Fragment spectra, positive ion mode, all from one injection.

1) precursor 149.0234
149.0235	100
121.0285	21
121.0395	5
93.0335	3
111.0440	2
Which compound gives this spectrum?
Ion formula C8H5O3+; adduct and structure open. Confidence 1.00. tR 72 s. CE 30.
Peak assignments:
  93.0335 = C6H5O+ (loss of C2O2)
  121.0285 = C7H5O2+ (loss of CO)
  149.0235 = C8H5O3+ precursor

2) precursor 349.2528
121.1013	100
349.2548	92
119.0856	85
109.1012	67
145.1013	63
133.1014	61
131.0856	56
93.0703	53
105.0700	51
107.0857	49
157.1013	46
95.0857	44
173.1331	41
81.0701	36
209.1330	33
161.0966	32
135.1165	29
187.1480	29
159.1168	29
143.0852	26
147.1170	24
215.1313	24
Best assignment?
No annotation. tR 89 s. CE 30.

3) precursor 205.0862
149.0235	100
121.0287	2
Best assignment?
Ion formula C12H13O3+; adduct and structure open. Confidence 0.96. tR 74 s. CE 30.
Peak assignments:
  149.0235 = C8H5O3+ (loss of C4H8)

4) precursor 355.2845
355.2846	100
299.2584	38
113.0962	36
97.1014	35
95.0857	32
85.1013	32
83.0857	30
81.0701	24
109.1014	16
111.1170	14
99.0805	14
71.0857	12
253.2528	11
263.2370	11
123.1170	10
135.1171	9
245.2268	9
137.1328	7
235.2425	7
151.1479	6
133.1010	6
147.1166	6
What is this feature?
Ion formula C21H39O4+; adduct and structure open. Confidence 1.00. tR 75 s. CE 30.
Peak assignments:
  71.0857 = C5H11+
  81.0701 = C6H9+
  83.0857 = C6H11+
  85.1013 = C6H13+
  95.0857 = C7H11+
  97.1014 = C7H13+
  99.0805 = C6H11O+
  109.1014 = C8H13+
  111.1170 = C8H15+
  113.0962 = C7H13O+
  123.1170 = C9H15+
  133.1010 = C10H13+
  135.1171 = C10H15+
  137.1328 = C10H17+
  147.1166 = C11H15+
  151.1479 = C11H19+
  235.2425 = C17H31+
  245.2268 = C18H29+
  253.2528 = C17H33O+
  263.2370 = C18H31O+ (loss of C3H8O3)
  299.2584 = C18H35O3+ (loss of C3H4O)
  355.2846 = C21H39O4+ precursor

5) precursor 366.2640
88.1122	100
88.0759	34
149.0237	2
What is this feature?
Best ion formula, uncertain: C21H36NO4+. Confidence 0.74. tR 72 s. CE 30.
Peak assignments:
  88.0759 = C4H10NO+
  88.1122 = C5H14N+

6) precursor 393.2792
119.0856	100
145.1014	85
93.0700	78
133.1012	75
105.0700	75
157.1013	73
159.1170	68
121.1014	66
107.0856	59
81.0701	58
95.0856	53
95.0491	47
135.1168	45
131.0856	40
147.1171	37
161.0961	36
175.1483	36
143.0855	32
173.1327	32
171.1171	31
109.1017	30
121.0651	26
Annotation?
Likely formula C27H36O2 ([M+H]+, ion C27H37O2+). Likely class: Prenol lipids. Confidence 0.75. tR 99 s. CE 30.
Peak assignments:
  81.0701 = C6H9+
  93.0700 = C7H9+
  95.0491 = C6H7O+
  95.0856 = C7H11+
  105.0700 = C8H9+
  107.0856 = C8H11+
  109.1017 = C8H13+
  119.0856 = C9H11+
  121.0651 = C8H9O+
  121.1014 = C9H13+
  131.0856 = C10H11+
  133.1012 = C10H13+
  135.1168 = C10H15+
  143.0855 = C11H11+
  145.1014 = C11H13+
  147.1171 = C11H15+
  157.1013 = C12H13+
  159.1170 = C12H15+
  161.0961 = C11H13O+
  171.1171 = C13H15+
  173.1327 = C13H17+
  175.1483 = C13H19+
Ranked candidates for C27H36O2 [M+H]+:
  3-hydroxy-10'-apo-alpha-carotenal, CC(C=CC=O)=CC=CC=C(C)C=CC=C(C)C=CC1C(C)=CC(O)CC1(C)C (0.37)
  other (0.63)

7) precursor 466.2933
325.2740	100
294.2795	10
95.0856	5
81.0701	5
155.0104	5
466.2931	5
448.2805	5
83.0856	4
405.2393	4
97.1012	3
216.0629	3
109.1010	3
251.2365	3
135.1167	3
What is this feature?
Lipid: LPE 17:1 (C22H44NO7P, [M+H]+). tR 74 s. CE 30.
Peak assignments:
  81.0701 = C6H9+
  95.0856 = C7H11+
  155.0104 = C3H8O5P+
  294.2795 = C19H36NO+
  325.2740 = C20H37O3+
  466.2931 = C22H45NO7P+ precursor

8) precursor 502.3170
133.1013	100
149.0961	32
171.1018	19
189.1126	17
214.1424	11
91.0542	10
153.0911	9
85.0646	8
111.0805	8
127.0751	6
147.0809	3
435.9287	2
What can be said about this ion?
C29H40O6, [M+NH4]+: CCCc1ccc(C2OC(C(O)CO)C3OC(c4ccc(CCC)cc4)OC(CCC)C3O2)cc1 or an isomer (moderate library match). Belongs to Benzenoids / Benzene and substituted derivatives. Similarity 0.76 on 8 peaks. tR 78 s. CE 30.
Peak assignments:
  85.0646 = C5H9O+
  91.0542 = C7H7+
  133.1013 = C10H13+
  147.0809 = C10H11O+
  149.0961 = C10H13O+
  153.0911 = C9H13O2+
  171.1018 = C9H15O3+
  189.1126 = C9H17O4+

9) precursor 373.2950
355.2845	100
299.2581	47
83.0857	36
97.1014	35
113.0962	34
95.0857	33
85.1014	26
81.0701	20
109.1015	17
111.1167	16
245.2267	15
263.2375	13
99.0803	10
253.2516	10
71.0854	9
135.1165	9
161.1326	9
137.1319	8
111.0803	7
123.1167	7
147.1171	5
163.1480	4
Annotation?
Ion formula C21H41O5+; adduct and structure open. Confidence 1.00. tR 75 s. CE 30.
Peak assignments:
  71.0854 = C5H11+
  81.0701 = C6H9+
  83.0857 = C6H11+
  85.1014 = C6H13+
  95.0857 = C7H11+
  97.1014 = C7H13+
  99.0803 = C6H11O+
  109.1015 = C8H13+
  111.0803 = C7H11O+
  111.1167 = C8H15+
  113.0962 = C7H13O+
  123.1167 = C9H15+
  135.1165 = C10H15+
  137.1319 = C10H17+
  147.1171 = C11H15+
  161.1326 = C12H17+
  245.2267 = C18H29+
  263.2375 = C18H31O+
  299.2581 = C18H35O3+ (loss of C3H6O2)
  355.2845 = C21H39O4+ (loss of H2O)

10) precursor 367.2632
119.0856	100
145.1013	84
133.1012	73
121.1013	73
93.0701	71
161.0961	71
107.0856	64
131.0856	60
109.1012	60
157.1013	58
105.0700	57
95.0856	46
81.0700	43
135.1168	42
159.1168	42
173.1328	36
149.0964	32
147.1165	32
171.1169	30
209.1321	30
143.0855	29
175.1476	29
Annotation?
Ion formula C25H35O2+; adduct and structure open. Likely class: Prenol lipids. Confidence 0.99. tR 88 s. CE 30.
Peak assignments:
  81.0700 = C6H9+
  93.0701 = C7H9+
  95.0856 = C7H11+
  105.0700 = C8H9+
  107.0856 = C8H11+
  109.1012 = C8H13+
  119.0856 = C9H11+
  121.1013 = C9H13+
  131.0856 = C10H11+
  133.1012 = C10H13+
  135.1168 = C10H15+
  143.0855 = C11H11+
  145.1013 = C11H13+
  147.1165 = C11H15+
  149.0964 = C10H13O+
  157.1013 = C12H13+
  159.1168 = C12H15+
  161.0961 = C11H13O+
  171.1169 = C13H15+
  173.1328 = C13H17+
  175.1476 = C13H19+
  209.1321 = C16H17+
Ranked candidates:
  CC(C=O)=CC=CC=C(C)C=CC=C(C)C=CC1C(C)=CC(O)CC1(C)C as [M+H]+ (0.19)
  CC(C=O)=CC=CC=C(C)C=CC=C(C)C=CC1(O)C(C)(C)CCCC1(C)O as [M+H-H2O]+ (0.08)
  other (0.73)

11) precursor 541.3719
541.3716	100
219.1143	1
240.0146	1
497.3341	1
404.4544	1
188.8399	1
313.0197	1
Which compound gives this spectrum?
Not annotated. tR 95 s. CE 30.

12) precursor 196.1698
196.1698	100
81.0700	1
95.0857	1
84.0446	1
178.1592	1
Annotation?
Ion formula C12H22NO+; adduct and structure open. Confidence 0.99. tR 96 s. CE 30.
Peak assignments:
  81.0700 = C6H9+
  84.0446 = C4H6NO+
  95.0857 = C7H11+
  178.1592 = C12H20N+ (loss of H2O)
  196.1698 = C12H22NO+ precursor

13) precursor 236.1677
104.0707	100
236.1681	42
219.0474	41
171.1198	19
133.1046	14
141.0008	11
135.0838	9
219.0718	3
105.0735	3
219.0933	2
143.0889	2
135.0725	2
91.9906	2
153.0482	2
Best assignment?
No annotation. tR 81 s. CE 30.

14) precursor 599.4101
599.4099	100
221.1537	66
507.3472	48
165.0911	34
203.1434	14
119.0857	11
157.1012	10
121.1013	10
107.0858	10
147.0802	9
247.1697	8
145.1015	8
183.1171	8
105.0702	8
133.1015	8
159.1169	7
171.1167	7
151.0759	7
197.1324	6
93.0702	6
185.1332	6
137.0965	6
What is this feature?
Ion formula C40H55O4+; adduct and structure open. Likely class: Prenol lipids. Confidence 0.99. tR 83 s. CE 30.
Peak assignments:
  93.0702 = C7H9+
  105.0702 = C8H9+
  107.0858 = C8H11+
  119.0857 = C9H11+
  121.1013 = C9H13+
  133.1015 = C10H13+
  137.0965 = C9H13O+
  145.1015 = C11H13+
  147.0802 = C10H11O+
  151.0759 = C9H11O2+
  157.1012 = C12H13+
  159.1169 = C12H15+
  165.0911 = C10H13O2+
  171.1167 = C13H15+
  183.1171 = C14H15+
  185.1332 = C14H17+
  197.1324 = C15H17+
  203.1434 = C14H19O+
  221.1537 = C14H21O2+
  247.1697 = C16H23O2+
  507.3472 = C33H47O4+ (loss of C7H8)
  599.4099 = C40H55O4+ precursor

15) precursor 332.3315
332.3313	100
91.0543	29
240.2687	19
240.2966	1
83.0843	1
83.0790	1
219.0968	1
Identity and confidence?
Ion formula C23H42N+; adduct and structure open. Likely class: Benzene and substituted derivatives. Confidence 1.00. tR 87 s. CE 30.
Peak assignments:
  91.0543 = C7H7+
  240.2687 = C16H34N+ (loss of C7H8)
  332.3313 = C23H42N+ precursor

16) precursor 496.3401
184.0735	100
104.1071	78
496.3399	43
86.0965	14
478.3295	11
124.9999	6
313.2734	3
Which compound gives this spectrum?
lysophosphatidylcholine; LPC 16:0; C24H50NO7P; [M+H]+. tR 82 s. CE 30.
Peak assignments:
  86.0965 = C5H12N+
  104.1071 = C5H14NO+
  124.9999 = C2H6O4P+
  184.0735 = C5H15NO4P+
  478.3295 = C24H49NO6P+ (loss of H2O)
  496.3399 = C24H51NO7P+ precursor

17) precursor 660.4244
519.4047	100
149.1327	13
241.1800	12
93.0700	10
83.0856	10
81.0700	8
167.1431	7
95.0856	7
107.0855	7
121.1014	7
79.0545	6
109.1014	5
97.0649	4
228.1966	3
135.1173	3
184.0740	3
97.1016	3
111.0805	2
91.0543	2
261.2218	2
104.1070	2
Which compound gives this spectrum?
Ion formula C34H63NO9P+; adduct and structure open. Likely class: Glycerophospholipids. Confidence 0.92. tR 102 s. CE 30.
Peak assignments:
  79.0545 = C6H7+
  81.0700 = C6H9+
  83.0856 = C6H11+
  93.0700 = C7H9+
  95.0856 = C7H11+
  107.0855 = C8H11+
  109.1014 = C8H13+
  121.1014 = C9H13+
  149.1327 = C11H17+
  167.1431 = C11H19O+
  241.1800 = C14H25O3+
  519.4047 = C32H55O5+

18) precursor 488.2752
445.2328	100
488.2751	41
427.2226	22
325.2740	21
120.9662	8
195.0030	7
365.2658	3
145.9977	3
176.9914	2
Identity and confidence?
Likely formula C22H44NO7P ([M+Na]+, ion C22H44NNaO7P+). Likely class: Glycerophospholipids. Confidence 0.99. tR 75 s. CE 30.
Peak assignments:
  195.0030 = C3H9NaO6P+
  325.2740 = C20H37O3+
  427.2226 = C20H37NaO6P+ (loss of C2H7NO)
  445.2328 = C20H39NaO7P+ (loss of C2H5N)
  488.2751 = C22H44NNaO7P+ precursor

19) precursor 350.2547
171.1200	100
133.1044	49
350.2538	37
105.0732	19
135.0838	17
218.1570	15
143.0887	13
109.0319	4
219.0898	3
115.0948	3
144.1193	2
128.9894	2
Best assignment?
Unknown. tR 83 s. CE 30.

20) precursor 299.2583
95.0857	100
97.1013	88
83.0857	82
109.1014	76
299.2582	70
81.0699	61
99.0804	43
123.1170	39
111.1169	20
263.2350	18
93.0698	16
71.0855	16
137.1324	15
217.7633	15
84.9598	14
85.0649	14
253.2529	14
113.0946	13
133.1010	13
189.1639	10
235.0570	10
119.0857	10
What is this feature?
Ion formula C18H35O3+; adduct and structure open. Confidence 1.00. tR 97 s. CE 30.
Peak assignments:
  71.0855 = C5H11+
  81.0699 = C6H9+
  83.0857 = C6H11+
  85.0649 = C5H9O+
  93.0698 = C7H9+
  95.0857 = C7H11+
  97.1013 = C7H13+
  99.0804 = C6H11O+
  109.1014 = C8H13+
  111.1169 = C8H15+
  119.0857 = C9H11+
  123.1170 = C9H15+
  133.1010 = C10H13+
  137.1324 = C10H17+
  253.2529 = C17H33O+ (loss of CH2O2)
  299.2582 = C18H35O3+ precursor

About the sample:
Organism: Arabidopsis thaliana
Mass spectrometer: Thermo Q Exactive HF hybrid Orbitrap
Run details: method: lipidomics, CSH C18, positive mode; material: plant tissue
Study: Arabidopsis Nit1 knockout metabolomics
